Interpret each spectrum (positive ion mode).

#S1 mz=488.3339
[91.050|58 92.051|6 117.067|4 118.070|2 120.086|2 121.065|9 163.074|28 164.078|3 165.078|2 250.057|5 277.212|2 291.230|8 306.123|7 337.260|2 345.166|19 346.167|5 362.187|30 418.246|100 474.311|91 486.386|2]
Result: No confident match or formula. It comes off at 30.8 min.

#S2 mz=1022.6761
[283.186|4 328.186|17 329.192|4 338.231|16 339.239|4 342.201|9 352.250|4 356.243|14 357.252|4 370.258|4 395.262|5 396.255|4 441.273|15 442.275|5 451.314|8 469.324|12 470.328|7 582.409|5 685.444|12 686.445|6 1004.664|4 [C52H90N7O12+] 1022.671|100 [C52H92N7O13+ precursor]]
Result: [M+H]+ of C52H91N7O13: Surfactin B, CC(C)CCCCCCCCC1CC(=O)NC(CCC(=O)O)C(=O)NC(CC(C)C)C(=O)NC(CC(C)C)C(=O)NC(C(C)C)C(=O)NC(CC(=O)O)C(=O)NC(CC(C)C)C(=O)NC(CC(C)C)C(=O)O1, or an isomer much like it. Likely class: Peptidomimetics. It comes off at 31.4 min.
Structure candidates for C52H91N7O13 [M+H]+, most likely first: CCC(C)C1NC(=O)C(CC(C)C)NC(=O)C(CC(=O)O)NC(=O)C(C(C)C)NC(=O)C(CC(C)C)NC(=O)C(CC(C)C)NC(=O)C(CCC(=O)O)NC(=O)CC(CCCCCCCCC(C)C)OC1=O 0.09; Surfactin B, CC(C)CCCCCCCCC1CC(=O)NC(CCC(=O)O)C(=O)NC(CC(C)C)C(=O)NC(CC(C)C)C(=O)NC(C(C)C)C(=O)NC(CC(=O)O)C(=O)NC(CC(C)C)C(=O)NC(CC(C)C)C(=O)O1 0.07; Surfactin, CCCCCCCCCCCC1CC(=O)NC(CCC(=O)O)C(=O)NC(CC(C)C)C(=O)NC(CC(C)C)C(=O)NC(C(C)C)C(=O)NC(CC(=O)O)C(=O)NC(CC(C)C)C(=O)NC(CC(C)C)C(=O)O1 0.03; none of these 0.81

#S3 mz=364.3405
[89.055|8 95.084|8 [C7H11+] 97.099|11 [C7H13+] 105.058|4 111.114|15 112.119|3 113.139|2 117.089|21 [C6H13O2+] 127.156|3 129.085|5 131.107|28 [C7H15O2+] 147.105|10 161.108|3 257.246|9 315.287|100 [C19H39O3+] 316.288|25 317.294|3 318.112|3 345.162|2 347.314|68 [C20H43O4+] 348.313|9 349.324|3]
Result: Likely formula C20H42O4 ([M+NH4]+, ion C20H46NO4+). It comes off at 31.7 min.

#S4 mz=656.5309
[117.088|2 133.086|1 257.242|1 265.158|1 [C19H21O+] 283.180|1 301.272|6 [C18H37O3+] 302.269|2 [C17H36NO3+] 323.204|1 [C15H31O7+] 325.207|1 345.296|1 [C20H41O4+] 433.352|1 451.360|3 [C24H51O7+] 452.367|1 459.275|1 491.386|2 492.389|1 549.431|1 639.497|2 [C34H71O10+] 641.447|1 654.507|1 656.527|100 [C34H74NO10+ precursor]]
Result: The ion is C34H74NO10+. It comes off at 32.3 min.

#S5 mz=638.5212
[111.111|2 133.085|3 283.169|2 309.192|2 327.208|4 339.325|11 [C22H43O2+] 340.328|3 353.214|2 371.225|23 [C16H35O9+] 372.234|4 383.349|13 384.349|3 445.384|3 489.417|2 533.438|4 [C30H61O7+] 577.462|5 [C32H65O8+] 578.465|2 621.490|100 [C34H69O9+] 622.491|44 623.497|10 624.498|2 638.516|72 [C34H72NO9+ precursor]]
Result: The ion is C34H72NO9+. It comes off at 33.1 min.

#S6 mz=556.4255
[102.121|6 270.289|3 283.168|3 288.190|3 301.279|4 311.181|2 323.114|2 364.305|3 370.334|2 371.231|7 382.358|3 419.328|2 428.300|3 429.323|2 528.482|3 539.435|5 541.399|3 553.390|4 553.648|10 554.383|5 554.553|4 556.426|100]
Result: Unknown. It comes off at 33.2 min.

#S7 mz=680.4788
[327.075|13 328.077|3 383.137|31 [C22H24O4P+] 384.140|9 439.202|46 [C26H32O4P+] 440.203|12 495.265|24 [C30H40O4P+] 496.267|9 551.328|4 [C34H48O4P+] 607.391|25 [C38H56O4P+] 608.398|10 663.449|100 [C42H64O4P+] 664.451|51 [C41H63NO4P+] 665.460|11 666.455|3]
Result: The ion is C42H67NO4P+. Likely class: Organic phosphoric acids and derivatives. It comes off at 33.9 min.

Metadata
Sample origin: Bacteria (unidentified marine isolate)
Mass spectrometer: micrOTOF-Q II
Study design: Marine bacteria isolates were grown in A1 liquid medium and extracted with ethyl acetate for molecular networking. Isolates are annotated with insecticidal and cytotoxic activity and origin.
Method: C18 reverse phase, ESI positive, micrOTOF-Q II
Extract: ethyl acetate
Material: bacterial culture extract
Medium: A1 liquid medium
Insecticidal activity class: C
Project: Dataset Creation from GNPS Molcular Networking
Tags: Marine, Bacteria
